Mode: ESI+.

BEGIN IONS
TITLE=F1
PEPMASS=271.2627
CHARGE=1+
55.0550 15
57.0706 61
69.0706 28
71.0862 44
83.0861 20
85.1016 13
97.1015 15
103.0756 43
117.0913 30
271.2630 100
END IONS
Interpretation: C17H35O2+; most likely C17H34O2 as [M+H]+. No structure assigned. Likely class: Fatty Acyls. Elutes at 548 s.
Ranked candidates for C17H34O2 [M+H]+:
- 37% Methyl hexadecanoate, CCCCCCCCCCCCCCCC(=O)OC
- 63% other

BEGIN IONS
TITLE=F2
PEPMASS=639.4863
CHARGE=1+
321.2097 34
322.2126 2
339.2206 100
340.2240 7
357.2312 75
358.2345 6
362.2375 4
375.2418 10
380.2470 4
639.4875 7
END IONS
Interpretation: No annotation. Elutes at 417 s.

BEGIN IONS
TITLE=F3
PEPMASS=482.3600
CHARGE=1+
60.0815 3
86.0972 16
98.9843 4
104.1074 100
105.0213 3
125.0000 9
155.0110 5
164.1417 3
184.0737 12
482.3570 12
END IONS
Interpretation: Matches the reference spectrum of LPC O-16:0: C24H52NO6P, ion [M+H]+. Belongs to ether lysophosphatidylcholine. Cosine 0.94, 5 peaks. Elutes at 386 s.

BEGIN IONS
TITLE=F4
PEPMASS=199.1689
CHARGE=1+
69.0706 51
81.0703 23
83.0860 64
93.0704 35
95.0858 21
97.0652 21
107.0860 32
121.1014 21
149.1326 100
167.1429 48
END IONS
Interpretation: Main product ions: 167.1429 C11H19O+, 149.1326 C11H17+, 83.0860 C6H11+, 69.0706 C5H9+. Composition C12H23O2+; not identified further. Elutes at 449 s.

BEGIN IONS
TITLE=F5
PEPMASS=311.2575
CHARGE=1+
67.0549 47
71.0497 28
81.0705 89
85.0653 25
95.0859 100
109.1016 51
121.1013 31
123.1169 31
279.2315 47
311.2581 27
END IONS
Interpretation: Main product ions: 279.2315 C18H31O2+, 121.1013 C9H13+, 109.1016 C8H13+, 95.0859 C7H11+, 81.0705 C6H9+, 67.0549 C5H7+. Composition C19H35O3+; not identified further. Likely class: Fatty Acyls. Elutes at 374 s.

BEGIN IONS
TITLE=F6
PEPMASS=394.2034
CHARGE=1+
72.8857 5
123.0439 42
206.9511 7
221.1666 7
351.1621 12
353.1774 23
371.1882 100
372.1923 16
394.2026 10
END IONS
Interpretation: Not annotated. Elutes at 429 s.

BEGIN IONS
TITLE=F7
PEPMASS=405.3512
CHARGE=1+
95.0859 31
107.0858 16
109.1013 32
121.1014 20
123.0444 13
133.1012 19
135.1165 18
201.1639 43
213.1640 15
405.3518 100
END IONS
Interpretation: Composition C30H45+; not identified further. Elutes at 427 s.
Ranked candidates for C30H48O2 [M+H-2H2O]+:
- 11% Ganodermadiol, CC(=CCCC(C)C1CCC2(C)C3=CCC4C(C)(CCC(O)C4(C)C)C3=CCC12C)CO
- 89% other

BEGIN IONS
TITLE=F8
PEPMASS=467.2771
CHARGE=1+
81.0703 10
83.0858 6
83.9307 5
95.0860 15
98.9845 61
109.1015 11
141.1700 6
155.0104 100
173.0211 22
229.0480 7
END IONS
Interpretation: Composition C22H44O8P+; not identified further. Likely class: Glycerophospholipids. Elutes at 367 s.

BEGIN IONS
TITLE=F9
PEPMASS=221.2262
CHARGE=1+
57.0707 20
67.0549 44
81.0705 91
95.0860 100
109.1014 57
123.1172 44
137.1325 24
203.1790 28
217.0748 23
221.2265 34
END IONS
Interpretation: Composition C16H29+; not identified further. Elutes at 391 s.

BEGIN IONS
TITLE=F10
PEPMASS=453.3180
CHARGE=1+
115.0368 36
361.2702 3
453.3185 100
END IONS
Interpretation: Main product ions: 361.2702 C21H38NaO3+, 115.0368 C3H8NaO3+. C24H46NaO6+; most likely C24H46O6 as [M+Na]+. No structure assigned. Elutes at 393 s.

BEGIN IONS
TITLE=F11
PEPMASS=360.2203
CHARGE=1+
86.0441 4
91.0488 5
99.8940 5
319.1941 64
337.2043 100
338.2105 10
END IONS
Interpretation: No confident match or formula. Elutes at 472 s.

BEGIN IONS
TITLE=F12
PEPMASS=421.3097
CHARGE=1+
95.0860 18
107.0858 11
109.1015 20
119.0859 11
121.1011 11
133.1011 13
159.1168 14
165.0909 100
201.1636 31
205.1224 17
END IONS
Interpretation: Composition C29H41O2+; not identified further. Elutes at 441 s.
Ranked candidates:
- 19% CC(C)=CCCC(C)=CC=CC(C)=CC=CC1(C)CCc2c(C)c(O)c(C)c(C)c2O1 as [M+H]+
- 8% COc1cc(C)c(OC)c(CC=C(C)CC(O)C=C(C)CCC=C(C)C(O)CC=C(C)C)c1 as [M+H-2H2O]+ (in silico)
- 73% other

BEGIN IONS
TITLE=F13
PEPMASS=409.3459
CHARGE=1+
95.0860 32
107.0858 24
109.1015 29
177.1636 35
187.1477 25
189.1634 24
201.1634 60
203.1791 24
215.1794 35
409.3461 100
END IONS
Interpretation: Composition C29H45O+; not identified further. Elutes at 482 s.

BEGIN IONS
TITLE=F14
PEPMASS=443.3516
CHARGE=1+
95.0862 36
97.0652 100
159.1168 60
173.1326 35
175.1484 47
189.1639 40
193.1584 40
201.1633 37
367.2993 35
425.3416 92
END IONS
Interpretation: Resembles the [M+H]+ spectrum of 22-Hydoxy-2-hopen-1-one (CC(C)(O)C1CCC2(C)C1CCC1(C)C2CCC2C3(C)C(=O)C=CC(C)(C)C3CCC21C, m/z 441.3727); the precursor differs by +O -CH2. Ion C29H47O3+, neutral C29H46O3. The formula is firmer than the structure. Elutes at 388 s.

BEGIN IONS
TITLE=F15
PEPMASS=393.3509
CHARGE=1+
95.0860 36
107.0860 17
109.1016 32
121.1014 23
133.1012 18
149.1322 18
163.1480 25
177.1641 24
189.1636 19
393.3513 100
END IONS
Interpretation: Composition C29H45+; not identified further. Elutes at 477 s.

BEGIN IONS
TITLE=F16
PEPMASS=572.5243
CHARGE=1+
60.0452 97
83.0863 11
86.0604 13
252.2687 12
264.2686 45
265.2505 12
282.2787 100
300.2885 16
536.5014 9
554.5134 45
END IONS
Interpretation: Peaks explained: 282.2787 C18H36NO+, 60.0452 C2H6NO+. C34H70NO5+; most likely C34H69NO5 as [M+H]+. No structure assigned. Likely class: Sphingolipids. Elutes at 529 s.

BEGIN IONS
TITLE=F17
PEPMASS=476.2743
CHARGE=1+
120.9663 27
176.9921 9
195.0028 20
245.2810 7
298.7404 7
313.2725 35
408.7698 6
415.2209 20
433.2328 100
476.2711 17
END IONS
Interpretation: Fragment formulas: 433.2328 C19H39NaO7P+, 415.2209 C19H37NaO6P+, 195.0028 C3H9NaO6P+. C21H44NO7P, seen as [M+Na]+: LPE 16:0. Belongs to lysophosphatidylethanolamine. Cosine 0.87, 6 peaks. Elutes at 372 s.

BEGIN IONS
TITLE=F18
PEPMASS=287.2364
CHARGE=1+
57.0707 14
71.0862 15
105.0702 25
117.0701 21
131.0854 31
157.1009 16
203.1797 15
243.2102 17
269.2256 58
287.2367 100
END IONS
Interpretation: Composition C20H31O+; not identified further. Elutes at 467 s.

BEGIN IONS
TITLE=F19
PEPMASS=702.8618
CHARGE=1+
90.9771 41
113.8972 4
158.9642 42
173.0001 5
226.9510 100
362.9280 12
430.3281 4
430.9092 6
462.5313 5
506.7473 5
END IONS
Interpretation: No annotation. Elutes at 710 s.

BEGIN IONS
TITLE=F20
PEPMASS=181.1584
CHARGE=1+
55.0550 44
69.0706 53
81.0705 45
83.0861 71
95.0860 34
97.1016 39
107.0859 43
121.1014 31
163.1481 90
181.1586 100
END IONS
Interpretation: Composition C12H21O+; not identified further. Elutes at 416 s.

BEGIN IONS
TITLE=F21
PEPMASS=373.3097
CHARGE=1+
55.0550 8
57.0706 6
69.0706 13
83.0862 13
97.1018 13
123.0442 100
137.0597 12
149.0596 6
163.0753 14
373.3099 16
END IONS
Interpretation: Composition C25H41O2+; not identified further. This ion alone may not settle the call. Elutes at 439 s.

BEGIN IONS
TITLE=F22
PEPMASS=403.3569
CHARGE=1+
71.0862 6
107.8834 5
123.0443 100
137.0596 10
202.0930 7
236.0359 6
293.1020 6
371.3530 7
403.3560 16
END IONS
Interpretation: Composition C27H47O2+; not identified further. Elutes at 432 s.
Ranked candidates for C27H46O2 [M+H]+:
- 11% 2-octyldodecyl benzoate, CCCCCCCCCCC(CCCCCCCC)COC(=O)c1ccccc1
- 8% icosyl benzoate, CCCCCCCCCCCCCCCCCCCCOC(=O)c1ccccc1
- 5% 3-henicos-1-enylbenzene-1,2-diol, CCCCCCCCCCCCCCCCCCCC=Cc1cccc(O)c1O
- 76% other

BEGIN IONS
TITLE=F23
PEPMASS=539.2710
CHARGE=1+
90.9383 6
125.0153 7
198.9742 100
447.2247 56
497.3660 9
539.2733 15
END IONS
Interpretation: Not annotated. Elutes at 409 s.

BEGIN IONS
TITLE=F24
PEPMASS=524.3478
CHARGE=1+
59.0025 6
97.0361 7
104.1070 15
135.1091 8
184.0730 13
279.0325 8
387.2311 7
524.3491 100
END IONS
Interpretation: Unknown. Elutes at 424 s.

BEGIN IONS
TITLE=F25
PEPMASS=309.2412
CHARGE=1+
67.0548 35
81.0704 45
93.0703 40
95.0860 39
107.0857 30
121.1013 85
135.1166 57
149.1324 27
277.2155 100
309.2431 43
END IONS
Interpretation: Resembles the [M+H-H2O]+ spectrum of FA 18:1;O methyl ester (m/z 295.2632); the precursor differs by +O -H2. That gives C19H33O3+. Most simply CH2 oxidized to a carbonyl, position undetermined. The link is tentative. Elutes at 486 s.

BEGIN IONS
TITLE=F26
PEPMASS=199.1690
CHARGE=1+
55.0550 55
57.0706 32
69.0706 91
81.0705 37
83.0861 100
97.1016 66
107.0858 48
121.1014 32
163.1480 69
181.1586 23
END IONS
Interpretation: Composition C12H23O2+; not identified further. Elutes at 416 s.
Ranked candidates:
- 30% 5-Dodecanolide, CCCCCCCC1CCCC(=O)O1 as [M+H]+
- 3% 3-hydroxylauric acid, CCCCCCCCCC(O)CC(=O)O as [M+H-H2O]+
- 67% other

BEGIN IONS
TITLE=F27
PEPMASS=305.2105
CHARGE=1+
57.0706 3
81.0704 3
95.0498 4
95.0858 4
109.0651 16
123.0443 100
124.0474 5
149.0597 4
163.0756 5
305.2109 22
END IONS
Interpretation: Assigned ions: 163.0756 C10H11O2+, 149.0597 C9H9O2+, 123.0443 C7H7O2+, 109.0651 C7H9O+, 95.0858 C7H11+. Best ion formula, uncertain: C19H29O3+. Elutes at 393 s.

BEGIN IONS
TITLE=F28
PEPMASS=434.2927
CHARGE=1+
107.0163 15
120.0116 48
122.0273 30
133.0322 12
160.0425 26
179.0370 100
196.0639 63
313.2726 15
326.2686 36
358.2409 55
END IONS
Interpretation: Main product ions: 196.0639 C6H14NO4S+, 179.0370 C6H11O4S+. C22H44NO5S+; most likely C22H43NO5S as [M+H]+. No structure assigned. Likely class: Carboxylic acids and derivatives. Elutes at 406 s.
Ranked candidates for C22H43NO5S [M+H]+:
- 50% CCCCCCCCCCCCCCCC(=O)NC(CSCC(O)CO)C(=O)O
- 9% CCCCCCCCCCCCCCCC(=O)NC(CSC(CO)CO)C(=O)O
- 41% other

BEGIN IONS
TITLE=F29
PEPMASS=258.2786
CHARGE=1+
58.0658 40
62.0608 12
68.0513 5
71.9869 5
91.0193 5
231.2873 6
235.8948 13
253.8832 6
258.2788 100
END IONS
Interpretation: Peaks explained: 62.0608 C2H8NO+, 58.0658 C3H8N+. Composition C16H36NO+; not identified further. Elutes at 716 s.

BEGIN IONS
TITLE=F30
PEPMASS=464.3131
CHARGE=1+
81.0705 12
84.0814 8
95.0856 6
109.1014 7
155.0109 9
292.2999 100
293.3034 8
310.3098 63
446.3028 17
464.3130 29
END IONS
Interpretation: C23H47NO6P+; most likely C23H46NO6P as [M+H]+. No structure assigned. Likely class: Glycerophospholipids. Elutes at 392 s.
Ranked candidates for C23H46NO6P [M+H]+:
- 13% CCCCCC=CCC=CCCCCCCCCNCCOP(=O)(O)OCC(O)CO (in silico)
- 87% other

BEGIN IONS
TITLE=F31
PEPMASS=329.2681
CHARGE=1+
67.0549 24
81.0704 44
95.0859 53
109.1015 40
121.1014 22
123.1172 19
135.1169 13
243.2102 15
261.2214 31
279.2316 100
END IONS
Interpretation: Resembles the [M+H]+ spectrum of 8-hydroxy-8-(3-octyloxiran-2-yl)octanoic acid (CCCCCCCCC1OC1C(O)CCCCCCC(=O)O, m/z 315.2530); the precursor differs by +CH2. That gives C19H36O4 ([M+H]+). The scaffold is a hypothesis. Elutes at 374 s.

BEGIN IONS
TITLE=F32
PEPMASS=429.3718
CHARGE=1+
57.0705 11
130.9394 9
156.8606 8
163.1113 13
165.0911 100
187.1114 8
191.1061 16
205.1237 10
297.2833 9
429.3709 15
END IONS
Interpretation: Fragments: 191.1061 C12H15O2+, 165.0911 C10H13O2+, 163.1113 C11H15O+. Composition C29H49O2+; not identified further. Elutes at 599 s.

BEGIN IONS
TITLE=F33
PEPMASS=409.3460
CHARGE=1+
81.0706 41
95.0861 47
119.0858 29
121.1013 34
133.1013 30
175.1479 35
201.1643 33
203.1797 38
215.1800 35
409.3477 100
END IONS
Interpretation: Composition C29H45O+; not identified further. Elutes at 384 s.

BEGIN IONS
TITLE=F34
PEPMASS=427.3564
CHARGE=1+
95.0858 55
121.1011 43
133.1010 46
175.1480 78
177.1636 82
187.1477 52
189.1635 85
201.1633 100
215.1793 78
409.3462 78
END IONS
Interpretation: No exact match. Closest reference: Soyaspongenol C, CC1(C)C=CC2(C)CCC3(C)C(=CCC4C5(C)CCC(O)C(C)(CO)C5CCC43C)C2C1 ([M+H]+ 441.3727), shifted by -14.0157 (-CH2). So [M+H]+ of C29H46O2. Likely change: one CH2 fewer (demethylated form or lower homolog). The scaffold is a hypothesis. Elutes at 481 s.

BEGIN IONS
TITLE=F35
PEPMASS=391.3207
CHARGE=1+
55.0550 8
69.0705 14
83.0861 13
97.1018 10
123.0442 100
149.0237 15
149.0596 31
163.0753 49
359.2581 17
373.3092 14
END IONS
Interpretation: Fragment formulas: 163.0753 C10H11O2+, 149.0596 C9H9O2+, 123.0442 C7H7O2+. Composition C25H43O3+; not identified further. Likely class: Fatty Acyls. Elutes at 442 s.
Ranked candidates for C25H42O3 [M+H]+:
- 10% 1-(3,5-dihydroxyphenyl)nonadecan-2-one, CCCCCCCCCCCCCCCCCC(=O)Cc1cc(O)cc(O)c1
- 3% OCCCCCCCCCCC=CCCCCCCCc1cc(O)cc(O)c1 (in silico)
- 87% other

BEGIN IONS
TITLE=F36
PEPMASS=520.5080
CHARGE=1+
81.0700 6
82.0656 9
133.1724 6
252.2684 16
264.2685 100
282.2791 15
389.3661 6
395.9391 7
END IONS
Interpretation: [M+H-H2O]+ of Cer 18:1;O2/16:0, C34H67NO3 (rule-based lipid annotation). Elutes at 621 s.

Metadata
Sample origin: Rattus norvegicus
Mass spectrometer: Q Exactive
Study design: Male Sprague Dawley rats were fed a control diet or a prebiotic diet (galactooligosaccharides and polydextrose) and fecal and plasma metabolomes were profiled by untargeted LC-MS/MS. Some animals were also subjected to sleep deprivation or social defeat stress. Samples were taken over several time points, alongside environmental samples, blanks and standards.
Sample: method: C18 reverse phase, positive mode, Q Exactive; material: feces; time: time point 1; treatment: prebiotic diet (GOS and polydextrose); latitude and longitude as deposited: 42.06 N, 87.67 W; strain: Sprague Dawley; extract: methanol-water methanol-water (1:1)
Study: ONR Primary - Stool and Plasma
